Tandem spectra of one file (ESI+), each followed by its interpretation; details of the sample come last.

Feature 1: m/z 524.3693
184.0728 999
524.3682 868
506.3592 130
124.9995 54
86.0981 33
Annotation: C26H54NO7P, seen as [M+H]+: LPC 18:0. Branching and the place of the chain on the backbone are not determined. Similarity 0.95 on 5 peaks. Eluted at 2.1 min.
Peak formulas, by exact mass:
- 524.3682 C26H55NO7P+ precursor
- 506.3592 C26H53NO6P+
- 184.0728 C5H15NO4P+

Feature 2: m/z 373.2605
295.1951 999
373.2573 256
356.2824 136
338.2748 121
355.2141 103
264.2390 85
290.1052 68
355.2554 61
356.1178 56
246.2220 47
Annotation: Not annotated. Eluted at 2.2 min.

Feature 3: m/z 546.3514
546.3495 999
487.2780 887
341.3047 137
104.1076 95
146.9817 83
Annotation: Lipid LPC 18:0 (C26H54NO7P, [M+Na]+), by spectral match. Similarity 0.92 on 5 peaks. Eluted at 2.3 min.
Peak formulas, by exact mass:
- 546.3495 C26H54NNaO7P+ precursor
- 487.2780 C23H45NaO7P+
- 341.3047 C21H41O3+
- 146.9817 C2H5NaO4P+
- 104.1076 C5H14NO+

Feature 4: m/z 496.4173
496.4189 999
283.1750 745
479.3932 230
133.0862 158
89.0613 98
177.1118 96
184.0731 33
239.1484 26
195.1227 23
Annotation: Likely formula C26H54O7 ([M+NH4]+, ion C26H58NO7+). Confidence 0.99. Eluted at 2.4 min.
Structure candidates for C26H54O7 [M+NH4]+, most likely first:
- 3,6,9,12,15,18-Hexaoxadotriacontan-1-ol, CCCCCCCCCCCCCCOCCOCCOCCOCCOCCOCCO 0.30
- CCCCCCCCCCCCC(C)OCCOCCOCCOCCOCCOCCO (in silico) 0.07
- other 0.63
Peak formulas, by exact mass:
- 496.4189 C26H58NO7+ precursor
- 479.3932 C26H55O7+
- 283.1750 C12H27O7+

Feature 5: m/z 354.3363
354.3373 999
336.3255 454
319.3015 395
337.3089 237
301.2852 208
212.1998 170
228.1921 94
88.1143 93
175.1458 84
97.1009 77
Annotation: The ion is C22H44NO2+. Confidence 1.00. Eluted at 2.6 min.
Peak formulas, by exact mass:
- 354.3373 C22H44NO2+ precursor
- 337.3089 C22H41O2+
- 336.3255 C22H42NO+
- 319.3015 C22H39O+
- 212.1998 C13H26NO+
- 97.1009 C7H13+

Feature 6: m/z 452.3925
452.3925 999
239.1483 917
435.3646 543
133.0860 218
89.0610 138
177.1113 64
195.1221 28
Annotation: Likely formula C24H50O6 ([M+NH4]+, ion C24H54NO6+). Likely class: Organooxygen compounds. Confidence 0.98. Eluted at 2.6 min.
Structure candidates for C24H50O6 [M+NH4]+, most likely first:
- CCCCCCCCCCCCCCOCCOCCOCCOCCOCCO 0.43
- CCCCCCCCCCCCC(C)OCCOCCOCCOCCOCCO (in silico) 0.05
- other 0.52
Peak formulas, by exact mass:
- 452.3925 C24H54NO6+ precursor
- 239.1483 C10H23O6+

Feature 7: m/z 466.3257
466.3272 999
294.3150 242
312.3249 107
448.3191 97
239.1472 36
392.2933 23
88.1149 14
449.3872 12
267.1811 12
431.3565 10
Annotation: Likely formula C23H48NO6P ([M+H]+, ion C23H49NO6P+). Confidence 0.96. Eluted at 2.9 min.
Peak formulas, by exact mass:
- 466.3272 C23H49NO6P+ precursor
- 448.3191 C23H47NO5P+
- 392.2933 C20H43NO4P+
- 312.3249 C20H42NO+
- 294.3150 C20H40N+

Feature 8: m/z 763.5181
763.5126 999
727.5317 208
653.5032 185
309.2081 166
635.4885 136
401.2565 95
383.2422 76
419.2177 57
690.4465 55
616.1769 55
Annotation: Unknown. Eluted at 3.2 min.

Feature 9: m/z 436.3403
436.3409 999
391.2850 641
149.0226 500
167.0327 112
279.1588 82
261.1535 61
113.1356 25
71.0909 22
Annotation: Likely formula C26H42O4 ([M+NH4]+, ion C26H46NO4+). Likely class: Benzene and substituted derivatives. Confidence 0.94. Eluted at 3.3 min.
Peak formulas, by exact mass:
- 436.3409 C26H46NO4+ precursor
- 391.2850 C24H39O4+
- 279.1588 C16H23O4+
- 167.0327 C8H7O4+
- 149.0226 C8H5O3+

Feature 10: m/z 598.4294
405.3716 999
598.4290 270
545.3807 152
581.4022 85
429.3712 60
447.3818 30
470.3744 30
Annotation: Likely formula C33H56O8 ([M+NH4]+, ion C33H60NO8+). Confidence 0.95. Eluted at 3.8 min.
Structure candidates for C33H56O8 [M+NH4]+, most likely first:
- CCCCCCCCCCCCCCCCCCCCCc1cc(O)cc(OC2OC(C(=O)O)C(O)C(O)C2O)c1 (in silico) 0.21
- other 0.79
Peak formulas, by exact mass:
- 598.4290 C33H60NO8+ precursor
- 581.4022 C33H57O8+
- 545.3807 C33H53O6+
- 429.3712 C29H49O2+
- 405.3716 C27H49O2+

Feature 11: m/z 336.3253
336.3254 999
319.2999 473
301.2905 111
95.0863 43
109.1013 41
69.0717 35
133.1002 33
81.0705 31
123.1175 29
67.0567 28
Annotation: The ion is C22H42NO+. Confidence 0.99. Eluted at 3.8 min.
Peak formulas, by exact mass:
- 336.3254 C22H42NO+ precursor
- 319.2999 C22H39O+
- 301.2905 C22H37+
- 133.1002 C10H13+
- 123.1175 C9H15+
- 109.1013 C8H13+
- 95.0863 C7H11+
- 81.0705 C6H9+

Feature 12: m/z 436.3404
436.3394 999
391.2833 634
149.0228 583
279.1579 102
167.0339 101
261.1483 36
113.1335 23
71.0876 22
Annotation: Likely formula C26H42O4 ([M+NH4]+, ion C26H46NO4+). Confidence 0.94. Eluted at 3.9 min.
Peak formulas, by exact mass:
- 436.3394 C26H46NO4+ precursor
- 391.2833 C24H39O4+
- 279.1579 C16H23O4+
- 167.0339 C8H7O4+
- 149.0228 C8H5O3+

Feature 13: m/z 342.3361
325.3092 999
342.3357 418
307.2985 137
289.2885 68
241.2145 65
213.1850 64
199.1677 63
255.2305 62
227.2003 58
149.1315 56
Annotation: The ion is C21H44NO2+. Confidence 0.96. Eluted at 4.0 min.
Structure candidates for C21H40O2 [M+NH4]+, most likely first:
- 10-[(1R,2S)-2-octylcyclopropyl]decanoic acid, CCCCCCCCC1CC1CCCCCCCCCC(=O)O 0.11
- CCCCCCC1CC1CCCCCCCCCCCC(=O)O (in silico) 0.03
- other 0.86
Peak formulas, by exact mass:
- 342.3357 C21H44NO2+ precursor
- 325.3092 C21H41O2+
- 307.2985 C21H39O+
- 289.2885 C21H37+
- 255.2305 C16H31O2+
- 241.2145 C15H29O2+
- 227.2003 C14H27O2+
- 213.1850 C13H25O2+
- 149.1315 C11H17+

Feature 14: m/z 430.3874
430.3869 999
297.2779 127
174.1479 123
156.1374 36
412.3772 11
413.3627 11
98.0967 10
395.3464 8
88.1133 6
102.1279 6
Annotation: Likely formula C25H51NO4 ([M+H]+, ion C25H52NO4+). Confidence 0.98. Eluted at 4.1 min.
Structure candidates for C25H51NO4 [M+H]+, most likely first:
- CCCCCCCCCCCCCCCC(=O)OC(C)CN(CC(C)O)CC(C)O (in silico) 0.17
- other 0.83
Peak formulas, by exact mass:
- 430.3869 C25H52NO4+ precursor
- 413.3627 C25H49O4+
- 412.3772 C25H50NO3+
- 297.2779 C19H37O2+
- 174.1479 C9H20NO2+
- 156.1374 C9H18NO+
- 102.1279 C6H16N+
- 98.0967 C6H12N+

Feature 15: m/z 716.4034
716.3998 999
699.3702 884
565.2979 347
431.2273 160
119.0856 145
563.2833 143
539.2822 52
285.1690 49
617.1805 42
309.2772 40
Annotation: Not annotated. Eluted at 4.2 min.

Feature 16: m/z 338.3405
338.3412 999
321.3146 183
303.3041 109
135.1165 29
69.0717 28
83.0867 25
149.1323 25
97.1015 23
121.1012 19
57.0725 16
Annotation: The ion is C22H44NO+. Confidence 1.00. Eluted at 4.4 min.
Peak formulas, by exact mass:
- 338.3412 C22H44NO+ precursor
- 321.3146 C22H41O+
- 303.3041 C22H39+
- 149.1323 C11H17+
- 135.1165 C10H15+
- 121.1012 C9H13+
- 97.1015 C7H13+

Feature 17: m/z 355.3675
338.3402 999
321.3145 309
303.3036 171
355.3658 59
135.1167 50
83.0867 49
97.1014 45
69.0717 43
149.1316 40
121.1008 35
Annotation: Tentative composition C22H47N2O+. Confidence 0.81. Eluted at 4.5 min.
Peak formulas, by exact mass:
- 355.3658 C22H47N2O+ precursor
- 338.3402 C22H44NO+
- 149.1316 C11H17+
- 135.1167 C10H15+
- 97.1014 C7H13+

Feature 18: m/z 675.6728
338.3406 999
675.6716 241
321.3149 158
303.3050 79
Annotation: The ion is C44H87N2O2+. Confidence 0.98. Eluted at 4.5 min.
Peak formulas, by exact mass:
- 675.6716 C44H87N2O2+ precursor
- 338.3406 C22H44NO+
- 321.3149 C22H41O+
- 303.3050 C22H39+

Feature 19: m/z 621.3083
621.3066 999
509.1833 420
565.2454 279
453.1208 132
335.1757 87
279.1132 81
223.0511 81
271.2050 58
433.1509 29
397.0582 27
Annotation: Likely formula C33H50O7P2 ([M+H]+, ion C33H51O7P2+). Confidence 0.94. Eluted at 4.6 min.
Structure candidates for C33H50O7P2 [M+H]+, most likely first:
- CC(C)(C)c1ccc(OP2OCC3(CO2)COP(=O)(Oc2ccc(C(C)(C)C)cc2C(C)(C)C)OC3)c(C(C)(C)C)c1 0.30
- CC(C)(C)c1ccc(OP2(=O)OCC3(CO2)COP(=O)(c2ccc(C(C)(C)C)cc2C(C)(C)C)OC3)c(C(C)(C)C)c1 (in silico) 0.04
- other 0.66
Peak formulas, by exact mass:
- 621.3066 C33H51O7P2+ precursor
- 565.2454 C29H43O7P2+
- 509.1833 C25H35O7P2+
- 453.1208 C21H27O7P2+
- 433.1509 C19H31O7P2+
- 397.0582 C17H19O7P2+
- 271.2050 C19H27O+
- 223.0511 C11H12O3P+

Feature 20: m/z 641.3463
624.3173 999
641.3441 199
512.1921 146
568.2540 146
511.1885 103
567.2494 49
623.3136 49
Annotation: No confident match or formula. Eluted at 4.8 min.

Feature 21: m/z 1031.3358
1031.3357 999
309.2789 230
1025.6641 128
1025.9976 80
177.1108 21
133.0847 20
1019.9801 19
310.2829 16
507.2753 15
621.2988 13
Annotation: Unassigned. Eluted at 4.9 min.

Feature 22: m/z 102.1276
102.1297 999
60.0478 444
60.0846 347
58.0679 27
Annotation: Not annotated. Eluted at 4.9 min.

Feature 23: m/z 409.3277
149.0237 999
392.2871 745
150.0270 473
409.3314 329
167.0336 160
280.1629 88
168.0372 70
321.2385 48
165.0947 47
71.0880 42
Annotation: Not annotated. Eluted at 4.9 min.

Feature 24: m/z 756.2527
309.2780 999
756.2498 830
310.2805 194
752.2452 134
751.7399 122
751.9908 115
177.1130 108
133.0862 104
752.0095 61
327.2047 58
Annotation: No confident match or formula. Eluted at 5.0 min.

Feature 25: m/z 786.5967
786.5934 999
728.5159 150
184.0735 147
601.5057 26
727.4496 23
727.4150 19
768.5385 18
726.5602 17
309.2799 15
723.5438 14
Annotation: PC 36:2, C44H84NO8P, [M+H]+; phosphatidylcholine by its class-specific fragments. Eluted at 5.2 min.
Peak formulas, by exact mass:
- 786.5934 C44H85NO8P+ precursor
- 726.5602 C42H79O7P+•
- 309.2799 C20H37O2+
- 184.0735 C5H15NO4P+

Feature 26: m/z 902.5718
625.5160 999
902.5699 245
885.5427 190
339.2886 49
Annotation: Likely formula C47H81O13P ([M+NH4]+, ion C47H85NO13P+). Confidence 1.00. Eluted at 5.3 min.
Peak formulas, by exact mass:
- 902.5699 C47H85NO13P+ precursor
- 885.5427 C47H82O13P+
- 339.2886 C21H39O3+

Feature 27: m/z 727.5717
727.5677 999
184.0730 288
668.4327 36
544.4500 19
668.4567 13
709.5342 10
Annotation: SM 36:3;O2, C41H79N2O6P, [M+H]+; sphingomyelin by its class-specific fragments. Sum composition; the individual chains are not resolved. Eluted at 5.5 min.
Peak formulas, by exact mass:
- 727.5677 C41H80N2O6P+ precursor
- 544.4500 C31H63NO4P+
- 184.0730 C5H15NO4P+

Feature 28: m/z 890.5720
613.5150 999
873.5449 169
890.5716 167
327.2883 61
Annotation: Likely formula C46H81O13P ([M+NH4]+, ion C46H85NO13P+). Confidence 0.99. Eluted at 5.5 min.
Peak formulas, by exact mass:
- 890.5716 C46H85NO13P+ precursor
- 873.5449 C46H82O13P+
- 327.2883 C20H39O3+

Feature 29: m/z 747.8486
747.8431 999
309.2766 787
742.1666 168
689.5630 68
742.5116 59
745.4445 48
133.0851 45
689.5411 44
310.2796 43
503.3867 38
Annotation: No annotation. Eluted at 5.5 min.

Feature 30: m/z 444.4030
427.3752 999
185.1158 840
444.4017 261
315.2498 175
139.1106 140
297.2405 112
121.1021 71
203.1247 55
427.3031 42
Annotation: The ion is C26H54NO4+. This ion alone may not settle the call. Confidence 0.98. Eluted at 5.5 min.
Peak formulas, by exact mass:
- 444.4017 C26H54NO4+ precursor
- 427.3752 C26H51O4+
- 139.1106 C9H15O+
- 121.1021 C9H13+

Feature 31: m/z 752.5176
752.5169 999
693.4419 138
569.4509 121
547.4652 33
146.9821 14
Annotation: Likely formula C40H76NO8P ([M+Na]+, ion C40H76NNaO8P+). Likely class: Glycerophospholipids. Confidence 0.98. Eluted at 5.6 min.
Peak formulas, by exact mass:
- 752.5169 C40H76NNaO8P+ precursor
- 693.4419 C37H67NaO8P+
- 146.9821 C2H5NaO4P+

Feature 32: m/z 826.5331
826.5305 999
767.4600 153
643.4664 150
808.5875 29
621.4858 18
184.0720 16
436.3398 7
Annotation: Likely formula C46H78NO8P ([M+Na]+, ion C46H78NNaO8P+). Confidence 0.99. Eluted at 5.6 min.
Peak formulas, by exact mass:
- 826.5305 C46H78NNaO8P+ precursor
- 767.4600 C43H69NaO8P+

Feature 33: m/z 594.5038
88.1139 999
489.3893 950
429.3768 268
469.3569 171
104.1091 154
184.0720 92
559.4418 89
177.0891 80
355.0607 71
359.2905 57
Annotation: No annotation. Eluted at 5.7 min.

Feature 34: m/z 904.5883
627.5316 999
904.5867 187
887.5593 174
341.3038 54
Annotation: Likely formula C47H83O13P ([M+NH4]+, ion C47H87NO13P+). Confidence 0.99. Eluted at 5.7 min.
Peak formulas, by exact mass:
- 904.5867 C47H87NO13P+ precursor
- 887.5593 C47H84O13P+
- 627.5316 C41H71O4+
- 341.3038 C21H41O3+

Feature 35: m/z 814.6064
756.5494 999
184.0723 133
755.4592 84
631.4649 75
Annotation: No confident match or formula. Eluted at 5.8 min.

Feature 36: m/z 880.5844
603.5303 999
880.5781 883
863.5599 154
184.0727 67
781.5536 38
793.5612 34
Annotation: Level 3: PI 36:2 | C45H83O13P | [M+NH4]+. Sum composition; the individual chains are not resolved. Eluted at 5.8 min.
Peak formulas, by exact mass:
- 863.5599 C45H84O13P+

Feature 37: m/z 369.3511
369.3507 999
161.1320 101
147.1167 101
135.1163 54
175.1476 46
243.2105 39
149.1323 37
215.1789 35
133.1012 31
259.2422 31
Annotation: The ion is C27H45+. Confidence 1.00. Eluted at 6.0 min.
Peak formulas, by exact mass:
- 369.3507 C27H45+ precursor
- 259.2422 C19H31+
- 243.2105 C18H27+
- 215.1789 C16H23+
- 175.1476 C13H19+
- 161.1320 C12H17+
- 149.1323 C11H17+
- 147.1167 C11H15+
- 135.1163 C10H15+
- 133.1012 C10H13+

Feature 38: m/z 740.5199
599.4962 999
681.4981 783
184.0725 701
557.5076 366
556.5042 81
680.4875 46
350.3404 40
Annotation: The ion is C41H75NO8P+. Confidence 0.99. Eluted at 6.0 min.
Peak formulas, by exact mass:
- 557.5076 C34H70O3P+
- 350.3404 C23H44NO+
- 184.0725 C5H15NO4P+

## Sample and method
Source: Rattus norvegicus
Study design: Plasma metabolomics of rats selected for high or low response to training (HRT, LRT) or high or low intrinsic running capacity (HCR, LCR). Aged rats were trained or left untrained, and young, mature and old animals were compared.
Sex: Male
Strain: low capacity runner (LCR)
Material: plasma
Method: RP LC-QTOF
Time: 4 week of age
Treatment: untrained control
Study: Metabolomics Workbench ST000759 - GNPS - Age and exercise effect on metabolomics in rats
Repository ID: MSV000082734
